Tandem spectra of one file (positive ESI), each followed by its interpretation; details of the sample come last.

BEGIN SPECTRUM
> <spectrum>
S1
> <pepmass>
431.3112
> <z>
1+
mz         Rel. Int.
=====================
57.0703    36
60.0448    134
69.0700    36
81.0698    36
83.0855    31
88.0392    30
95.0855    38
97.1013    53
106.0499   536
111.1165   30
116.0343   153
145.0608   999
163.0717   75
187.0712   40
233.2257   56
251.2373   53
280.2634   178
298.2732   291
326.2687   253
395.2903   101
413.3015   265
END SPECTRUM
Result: Likely formula C22H42N2O6 ([M+H]+, ion C22H43N2O6+). It comes off at 6.2 min.
Annotated peaks: 413.3015: C22H41N2O5+ (loss of H2O); 395.2903: C22H39N2O4+ (loss of 2 H2O); 326.2687: C19H36NO3+ (loss of C3H7NO3); 298.2732: C18H36NO2+ (loss of C4H7NO4); 280.2634: C18H34NO+ (loss of C4H9NO5); 251.2373: C17H31O+ (loss of C5H12N2O5); 233.2257: C17H29+ (loss of C5H14N2O6); 163.0717: C5H11N2O4+; 145.0608: C5H9N2O3+; 116.0343: C4H6NO3+; 106.0499: C3H8NO3+; 97.1013: C7H13+; 60.0448: C2H6NO+
Possible structures for C22H42N2O6 [M+H]+ (probability): 30% N-3-hydroxy-13-methyl-hexadecanoyl glycyl-serine, CC(C)CCCCCCCCCCCC(O)CC(=O)NCC(=O)NC(CO)C(=O)O; 3% CCCCCCCCCCCCCCC(O)CC(=O)NCC(=O)NC(CO)C(=O)O (in silico); 3% CCCC(C)CCCCCCCCCC(O)CC(=O)NCC(=O)NC(CO)C(=O)O; 64% other

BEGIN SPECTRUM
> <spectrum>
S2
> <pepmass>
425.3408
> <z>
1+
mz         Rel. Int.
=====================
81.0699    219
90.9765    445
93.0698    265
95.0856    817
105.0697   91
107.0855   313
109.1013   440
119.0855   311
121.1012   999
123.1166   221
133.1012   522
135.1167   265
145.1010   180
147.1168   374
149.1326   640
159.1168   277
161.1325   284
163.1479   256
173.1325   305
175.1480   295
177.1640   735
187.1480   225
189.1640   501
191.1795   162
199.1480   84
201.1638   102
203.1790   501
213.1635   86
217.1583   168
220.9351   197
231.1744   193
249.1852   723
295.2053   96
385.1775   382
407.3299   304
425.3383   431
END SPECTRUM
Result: The ion is C29H45O2+. It comes off at 6.3 min.
Annotated peaks: 425.3383: precursor; 407.3299: C29H43O+ (loss of H2O); 295.2053: C21H27O+ (loss of C8H18O); 249.1852: C16H25O2+ (loss of C13H20); 231.1744: C16H23O+ (loss of C13H22O); 217.1583: C15H21O+; 213.1635: C16H21+; 203.1790: C15H23+; 201.1638: C15H21+; 199.1480: C15H19+; 191.1795: C14H23+; 189.1640: C14H21+; 187.1480: C14H19+; 177.1640: C13H21+; 175.1480: C13H19+; 173.1325: C13H17+; 163.1479: C12H19+; 161.1325: C12H17+; 159.1168: C12H15+; 149.1326: C11H17+; 147.1168: C11H15+; 145.1010: C11H13+; 135.1167: C10H15+; 133.1012: C10H13+; 123.1166: C9H15+; 121.1012: C9H13+; 119.0855: C9H11+; 109.1013: C8H13+; 107.0855: C8H11+; 105.0697: C8H9+; 95.0856: C7H11+; 93.0698: C7H9+; 81.0699: C6H9+

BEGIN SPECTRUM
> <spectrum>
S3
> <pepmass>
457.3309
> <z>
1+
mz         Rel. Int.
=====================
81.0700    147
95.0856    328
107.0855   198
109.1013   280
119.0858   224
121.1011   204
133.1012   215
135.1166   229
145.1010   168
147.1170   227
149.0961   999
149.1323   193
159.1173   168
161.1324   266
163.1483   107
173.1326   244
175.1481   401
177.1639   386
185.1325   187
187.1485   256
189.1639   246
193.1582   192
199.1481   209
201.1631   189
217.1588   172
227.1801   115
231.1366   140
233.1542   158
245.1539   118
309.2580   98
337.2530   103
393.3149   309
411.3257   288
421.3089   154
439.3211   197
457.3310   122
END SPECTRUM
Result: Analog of Betulonic acid (C=C(C)C1CCC2(C(=O)O)CCC3(C)C(CCC4C5(C)CCC(=O)C(C)(C)C5CCC43C)C12); mass difference +1.9793, +O -CH2. So [M+H]+ of C29H44O4. Treat the relationship as a lead only. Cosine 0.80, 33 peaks. It comes off at 6.4 min.
Annotated peaks: 457.3310: precursor; 439.3211: C29H43O3+ (loss of H2O); 411.3257: C28H43O2+ (loss of CH2O2); 393.3149: C28H41O+ (loss of CH2O2 + H2O); 233.1542: C15H21O2+; 217.1588: C15H21O+; 201.1631: C15H21+; 193.1582: C13H21O+; 189.1639: C14H21+; 187.1485: C14H19+; 185.1325: C14H17+; 177.1639: C13H21+; 175.1481: C13H19+; 173.1326: C13H17+; 163.1483: C12H19+; 161.1324: C12H17+; 159.1173: C12H15+; 149.1323: C11H17+; 149.0961: C10H13O+; 147.1170: C11H15+; 145.1010: C11H13+; 135.1166: C10H15+; 133.1012: C10H13+; 121.1011: C9H13+; 119.0858: C9H11+; 109.1013: C8H13+; 107.0855: C8H11+; 95.0856: C7H11+; 81.0700: C6H9+

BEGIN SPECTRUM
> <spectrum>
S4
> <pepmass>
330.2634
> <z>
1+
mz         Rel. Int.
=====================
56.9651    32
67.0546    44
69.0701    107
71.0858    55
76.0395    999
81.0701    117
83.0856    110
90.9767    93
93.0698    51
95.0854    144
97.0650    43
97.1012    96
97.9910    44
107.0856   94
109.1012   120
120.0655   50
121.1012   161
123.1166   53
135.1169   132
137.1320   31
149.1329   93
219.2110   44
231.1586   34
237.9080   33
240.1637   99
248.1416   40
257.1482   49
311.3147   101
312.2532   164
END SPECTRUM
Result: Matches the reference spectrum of 3-hydroxyhexadecanoyl glycine. Formula C18H35NO4, ion [M+H]+, structure OC(CCCCCCCCCCCCC)CC(=O)NCC(=O)O. Chain, branch and double-bond positions are not determined. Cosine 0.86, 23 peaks. It comes off at 6.4 min.
Annotated peaks: 312.2532: C18H34NO3+ (loss of H2O); 219.2110: C16H27+ (loss of C2H9NO4); 149.1329: C11H17+ (loss of C7H19NO4); 137.1320: C10H17+ (loss of C8H19NO4); 135.1169: C10H15+ (loss of C8H21NO4); 123.1166: C9H15+; 121.1012: C9H13+; 109.1012: C8H13+; 107.0856: C8H11+; 97.1012: C7H13+; 97.0650: C6H9O+; 95.0854: C7H11+; 93.0698: C7H9+; 83.0856: C6H11+; 81.0701: C6H9+; 76.0395: C2H6NO2+; 71.0858: C5H11+; 69.0701: C5H9+; 67.0546: C5H7+

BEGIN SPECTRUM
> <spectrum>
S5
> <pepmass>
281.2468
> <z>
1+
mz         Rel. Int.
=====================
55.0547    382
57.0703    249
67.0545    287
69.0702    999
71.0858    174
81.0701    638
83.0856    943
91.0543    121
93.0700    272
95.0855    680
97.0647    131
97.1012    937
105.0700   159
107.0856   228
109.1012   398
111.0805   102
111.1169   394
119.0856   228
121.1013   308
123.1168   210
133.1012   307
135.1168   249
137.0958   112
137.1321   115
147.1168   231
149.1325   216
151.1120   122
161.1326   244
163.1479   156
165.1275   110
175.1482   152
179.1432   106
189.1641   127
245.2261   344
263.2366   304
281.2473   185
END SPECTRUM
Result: The ion is C18H33O2+. Class: Fatty Acyls. It comes off at 6.4 min.
Annotated peaks: 281.2473: precursor; 263.2366: C18H31O+ (loss of H2O); 245.2261: C18H29+ (loss of 2 H2O); 179.1432: C12H19O+ (loss of C6H14O); 165.1275: C11H17O+ (loss of C7H16O); 163.1479: C12H19+ (loss of C6H14O2); 151.1120: C10H15O+ (loss of C8H18O); 149.1325: C11H17+ (loss of C7H16O2); 147.1168: C11H15+ (loss of C7H18O2); 137.1321: C10H17+ (loss of C8H16O2); 137.0958: C9H13O+ (loss of C9H20O); 135.1168: C10H15+ (loss of C8H18O2); 133.1012: C10H13+ (loss of C8H20O2); 123.1168: C9H15+ (loss of C9H18O2); 121.1013: C9H13+ (loss of C9H20O2); 119.0856: C9H11+ (loss of C9H22O2); 111.1169: C8H15+ (loss of C10H18O2); 111.0805: C7H11O+ (loss of C11H22O); 109.1012: C8H13+ (loss of C10H20O2); 107.0856: C8H11+ (loss of C10H22O2); 105.0700: C8H9+ (loss of C10H24O2); 97.1012: C7H13+ (loss of C11H20O2); 97.0647: C6H9O+ (loss of C12H24O); 95.0855: C7H11+ (loss of C11H22O2); 93.0700: C7H9+ (loss of C11H24O2); 91.0543: C7H7+ (loss of C11H26O2); 83.0856: C6H11+ (loss of C12H22O2); 81.0701: C6H9+; 71.0858: C5H11+; 69.0702: C5H9+; 67.0545: C5H7+; 57.0703: C4H9+; 55.0547: C4H7+

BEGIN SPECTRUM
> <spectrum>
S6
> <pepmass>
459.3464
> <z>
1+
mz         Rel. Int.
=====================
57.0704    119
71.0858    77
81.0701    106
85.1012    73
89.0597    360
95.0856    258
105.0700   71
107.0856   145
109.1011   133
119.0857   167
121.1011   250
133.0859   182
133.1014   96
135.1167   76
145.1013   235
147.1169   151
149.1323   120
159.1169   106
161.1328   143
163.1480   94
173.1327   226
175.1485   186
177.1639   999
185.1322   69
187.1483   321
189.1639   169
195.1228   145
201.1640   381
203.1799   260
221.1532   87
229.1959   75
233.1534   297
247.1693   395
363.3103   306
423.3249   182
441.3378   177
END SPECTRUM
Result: Likely formula C29H46O4 ([M+H]+, ion C29H47O4+). Class: Prenol lipids. It comes off at 6.4 min.
Annotated peaks: 441.3378: C29H45O3+ (loss of H2O); 423.3249: C29H43O2+ (loss of 2 H2O); 247.1693: C16H23O2+; 233.1534: C15H21O2+; 229.1959: C17H25+; 221.1532: C14H21O2+; 203.1799: C15H23+; 201.1640: C15H21+; 189.1639: C14H21+; 187.1483: C14H19+; 185.1322: C14H17+; 177.1639: C13H21+; 175.1485: C13H19+; 173.1327: C13H17+; 163.1480: C12H19+; 161.1328: C12H17+; 159.1169: C12H15+; 149.1323: C11H17+; 147.1169: C11H15+; 145.1013: C11H13+; 135.1167: C10H15+; 133.1014: C10H13+; 121.1011: C9H13+; 119.0857: C9H11+; 109.1011: C8H13+; 107.0856: C8H11+; 105.0700: C8H9+; 95.0856: C7H11+; 85.1012: C6H13+; 81.0701: C6H9+; 71.0858: C5H11+; 57.0704: C4H9+

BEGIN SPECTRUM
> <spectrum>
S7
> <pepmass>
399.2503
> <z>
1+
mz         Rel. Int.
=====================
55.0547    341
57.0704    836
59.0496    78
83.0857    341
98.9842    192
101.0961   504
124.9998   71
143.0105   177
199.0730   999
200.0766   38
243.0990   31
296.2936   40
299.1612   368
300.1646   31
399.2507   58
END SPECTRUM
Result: Best structure, with high confidence: Tri(butoxyethyl)phosphate, CCCCOCCOP(=O)(OCCOCCCC)OCCOCCCC (C18H39O7P, [M+H]+). Class: Organic phosphoric acids and derivatives. It comes off at 6.5 min.
Annotated peaks: 399.2507: precursor; 299.1612: C12H28O6P+ (piece *OP(=O)(OCCOCCCC)OCCOCCCC); 199.0730: C6H16O5P+; 143.0105: C2H8O5P+; 124.9998: C2H6O4P+; 101.0961: C6H13O+ (piece *CCOCCCC); 98.9842: H4O4P+; 83.0857: C6H11+; 59.0496: C3H7O+; 57.0704: C4H9+ (piece *CCCC); 55.0547: C4H7+
Possible structures for C18H39O7P [M+H]+ (probability): 97% Tri(butoxyethyl)phosphate, CCCCOCCOP(=O)(OCCOCCCC)OCCOCCCC; 3% other

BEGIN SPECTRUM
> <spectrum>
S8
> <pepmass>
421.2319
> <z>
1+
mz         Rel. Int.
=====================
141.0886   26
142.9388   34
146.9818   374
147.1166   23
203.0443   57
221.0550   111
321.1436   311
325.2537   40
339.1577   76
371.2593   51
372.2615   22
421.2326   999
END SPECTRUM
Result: Likely formula C18H39O7P ([M+Na]+, ion C18H39NaO7P+). Class: Organic phosphoric acids and derivatives. It comes off at 6.5 min.
Annotated peaks: 421.2326: precursor; 321.1436: C12H27NaO6P+ (loss of C6H12O); 221.0550: C6H15NaO5P+; 203.0443: C6H13NaO4P+; 147.1166: C11H15+; 146.9818: C2H5NaO4P+; 141.0886: C6H14NaO2+
Possible structures for C18H39O7P [M+Na]+ (probability): 17% Tri(butoxyethyl)phosphate, CCCCOCCOP(=O)(OCCOCCCC)OCCOCCCC; 83% other

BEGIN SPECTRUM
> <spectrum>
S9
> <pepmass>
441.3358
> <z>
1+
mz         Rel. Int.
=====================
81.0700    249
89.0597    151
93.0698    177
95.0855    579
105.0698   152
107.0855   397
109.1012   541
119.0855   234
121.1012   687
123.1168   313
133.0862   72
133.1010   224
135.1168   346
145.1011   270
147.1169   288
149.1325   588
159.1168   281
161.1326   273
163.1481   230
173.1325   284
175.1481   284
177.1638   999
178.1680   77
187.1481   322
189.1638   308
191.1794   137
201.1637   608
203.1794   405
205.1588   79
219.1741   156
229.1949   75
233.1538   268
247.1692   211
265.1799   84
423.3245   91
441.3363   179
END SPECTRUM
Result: The ion is C29H45O3+. Class: Prenol lipids. It comes off at 6.6 min.
Annotated peaks: 441.3363: precursor; 423.3245: C29H43O2+ (loss of H2O); 265.1799: C16H25O3+ (loss of C13H20); 247.1692: C16H23O2+ (loss of C13H22O); 233.1538: C15H21O2+; 229.1949: C17H25+; 219.1741: C15H23O+; 205.1588: C14H21O+; 203.1794: C15H23+; 201.1637: C15H21+; 191.1794: C14H23+; 189.1638: C14H21+; 187.1481: C14H19+; 177.1638: C13H21+; 175.1481: C13H19+; 173.1325: C13H17+; 163.1481: C12H19+; 161.1326: C12H17+; 159.1168: C12H15+; 149.1325: C11H17+; 147.1169: C11H15+; 145.1011: C11H13+; 135.1168: C10H15+; 133.1010: C10H13+; 123.1168: C9H15+; 121.1012: C9H13+; 119.0855: C9H11+; 109.1012: C8H13+; 107.0855: C8H11+; 105.0698: C8H9+; 95.0855: C7H11+; 93.0698: C7H9+; 81.0700: C6H9+

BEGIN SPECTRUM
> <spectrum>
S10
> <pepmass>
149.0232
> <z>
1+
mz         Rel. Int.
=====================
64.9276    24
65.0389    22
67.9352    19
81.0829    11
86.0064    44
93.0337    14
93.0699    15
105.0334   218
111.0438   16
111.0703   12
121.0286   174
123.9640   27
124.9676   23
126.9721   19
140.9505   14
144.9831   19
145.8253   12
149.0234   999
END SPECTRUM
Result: The ion is C8H5O3+. It comes off at 6.7 min.
Annotated peaks: 149.0234: precursor; 121.0286: C7H5O2+ (loss of CO); 105.0334: C7H5O+ (loss of CO2); 93.0337: C6H5O+ (loss of C2O2); 65.0389: C5H5+ (loss of C3O3)

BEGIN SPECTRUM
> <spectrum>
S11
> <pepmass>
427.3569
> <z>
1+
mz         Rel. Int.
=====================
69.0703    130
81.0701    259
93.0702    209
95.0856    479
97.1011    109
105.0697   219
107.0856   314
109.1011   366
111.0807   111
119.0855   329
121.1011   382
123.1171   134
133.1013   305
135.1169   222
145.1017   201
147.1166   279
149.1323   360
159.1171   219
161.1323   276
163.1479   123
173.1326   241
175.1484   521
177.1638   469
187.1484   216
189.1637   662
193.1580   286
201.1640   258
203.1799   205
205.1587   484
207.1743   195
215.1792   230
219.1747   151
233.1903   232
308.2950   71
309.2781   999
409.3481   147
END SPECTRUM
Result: The ion is C29H47O2+. Class: Prenol lipids. It comes off at 6.7 min.
Annotated peaks: 409.3481: C29H45O+ (loss of H2O); 309.2781: C20H37O2+ (loss of C9H10); 233.1903: C16H25O+ (loss of C13H22O); 219.1747: C15H23O+; 215.1792: C16H23+; 207.1743: C14H23O+; 205.1587: C14H21O+; 203.1799: C15H23+; 201.1640: C15H21+; 193.1580: C13H21O+; 189.1637: C14H21+; 187.1484: C14H19+; 177.1638: C13H21+; 175.1484: C13H19+; 173.1326: C13H17+; 163.1479: C12H19+; 161.1323: C12H17+; 159.1171: C12H15+; 149.1323: C11H17+; 147.1166: C11H15+; 145.1017: C11H13+; 135.1169: C10H15+; 133.1013: C10H13+; 123.1171: C9H15+; 121.1011: C9H13+; 119.0855: C9H11+; 111.0807: C7H11O+; 109.1011: C8H13+; 107.0856: C8H11+; 105.0697: C8H9+; 97.1011: C7H13+; 95.0856: C7H11+; 93.0702: C7H9+; 81.0701: C6H9+; 69.0703: C5H9+

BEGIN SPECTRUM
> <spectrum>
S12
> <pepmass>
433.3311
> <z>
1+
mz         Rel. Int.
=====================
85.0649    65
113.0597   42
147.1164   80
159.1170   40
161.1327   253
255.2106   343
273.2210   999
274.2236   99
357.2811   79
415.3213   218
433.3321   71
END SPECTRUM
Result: The ion is C27H45O4+. It comes off at 6.7 min.
Annotated peaks: 433.3321: precursor; 415.3213: C27H43O3+ (loss of H2O); 273.2210: C19H29O+ (loss of C8H16O3); 255.2106: C19H27+ (loss of C8H18O4); 161.1327: C12H17+; 159.1170: C12H15+; 147.1164: C11H15+; 113.0597: C6H9O2+; 85.0649: C5H9O+

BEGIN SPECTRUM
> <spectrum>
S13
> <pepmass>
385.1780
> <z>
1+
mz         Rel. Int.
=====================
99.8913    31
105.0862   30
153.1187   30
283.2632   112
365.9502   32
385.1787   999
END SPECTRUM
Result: Unknown. It comes off at 6.8 min.

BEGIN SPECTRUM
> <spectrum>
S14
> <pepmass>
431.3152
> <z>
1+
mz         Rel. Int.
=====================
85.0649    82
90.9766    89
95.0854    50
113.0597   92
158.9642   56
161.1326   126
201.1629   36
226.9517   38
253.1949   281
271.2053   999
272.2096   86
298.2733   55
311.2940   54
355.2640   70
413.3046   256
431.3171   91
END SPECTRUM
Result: The ion is C27H43O4+. Class: Steroids and steroid derivatives. It comes off at 6.9 min.
Annotated peaks: 431.3171: precursor; 413.3046: C27H41O3+ (loss of H2O); 355.2640: C24H35O2+ (loss of C3H8O2); 311.2940: C20H39O2+ (loss of C7H4O2); 271.2053: C19H27O+ (loss of C8H16O3); 253.1949: C19H25+ (loss of C8H18O4); 161.1326: C12H17+; 113.0597: C6H9O2+; 95.0854: C7H11+; 85.0649: C5H9O+

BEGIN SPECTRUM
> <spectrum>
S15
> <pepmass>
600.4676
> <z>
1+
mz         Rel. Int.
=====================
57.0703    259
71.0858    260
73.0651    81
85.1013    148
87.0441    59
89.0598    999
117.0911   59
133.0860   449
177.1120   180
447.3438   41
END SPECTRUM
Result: [M+NH4]+, C30H62O10, CCCCCCCCCCCCOCCOCCOCCOCCOCCOCCOCCOCCOCCO, Polidocanol [level 2] Chain isomers are possible. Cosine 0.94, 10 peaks. It comes off at 7.0 min.
Annotated peaks: 177.1120: C8H17O4+; 133.0860: C6H13O3+; 117.0911: C6H13O2+; 89.0598: C4H9O2+; 85.1013: C6H13+; 73.0651: C4H9O+; 71.0858: C5H11+; 57.0703: C4H9+

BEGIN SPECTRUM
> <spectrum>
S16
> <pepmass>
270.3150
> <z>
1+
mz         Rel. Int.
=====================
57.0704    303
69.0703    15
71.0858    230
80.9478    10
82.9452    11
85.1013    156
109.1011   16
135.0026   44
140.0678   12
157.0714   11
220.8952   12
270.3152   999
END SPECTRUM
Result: The ion is C18H40N+. It comes off at 7.0 min.
Annotated peaks: 270.3152: precursor; 85.1013: C6H13+ (loss of C12H27N); 71.0858: C5H11+ (loss of C13H29N); 69.0703: C5H9+; 57.0704: C4H9+

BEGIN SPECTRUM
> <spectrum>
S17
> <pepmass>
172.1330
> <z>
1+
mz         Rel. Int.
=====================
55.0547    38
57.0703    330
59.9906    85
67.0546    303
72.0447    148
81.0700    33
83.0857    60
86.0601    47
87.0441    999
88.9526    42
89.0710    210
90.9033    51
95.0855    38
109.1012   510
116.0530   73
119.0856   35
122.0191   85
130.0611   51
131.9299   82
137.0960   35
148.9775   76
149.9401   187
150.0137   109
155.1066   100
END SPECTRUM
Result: The ion is C9H18NO2+. Possibly formed in the source. It comes off at 7.1 min.
Annotated peaks: 155.1066: C9H15O2+ (loss of NH3); 109.1012: C8H13+ (loss of CH5NO2); 87.0441: C4H7O2+ (loss of C5H11N); 83.0857: C6H11+ (loss of C3H7NO2); 67.0546: C5H7+ (loss of C4H11NO2); 57.0703: C4H9+ (loss of C5H9NO2)

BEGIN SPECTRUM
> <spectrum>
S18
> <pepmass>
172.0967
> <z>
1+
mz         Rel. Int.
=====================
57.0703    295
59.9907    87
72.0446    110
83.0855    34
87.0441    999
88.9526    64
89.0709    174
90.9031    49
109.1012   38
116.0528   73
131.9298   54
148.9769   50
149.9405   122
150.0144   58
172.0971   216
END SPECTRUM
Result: The ion is C8H14NO3+. It comes off at 7.1 min.
Annotated peaks: 172.0971: precursor; 87.0441: C4H7O2+ (loss of C4H7NO); 72.0446: C3H6NO+ (loss of C5H8O2); 57.0703: C4H9+ (loss of C4H5NO3)

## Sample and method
Species: Mus musculus
MS platform: Q Exactive
Preparation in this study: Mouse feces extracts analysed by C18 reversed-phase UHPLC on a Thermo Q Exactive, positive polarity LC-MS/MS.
Genotype: ob/ob leptin-deficient
Medium: normal chow diet
Material: feces
Title: SEED - Fpr1
Tags: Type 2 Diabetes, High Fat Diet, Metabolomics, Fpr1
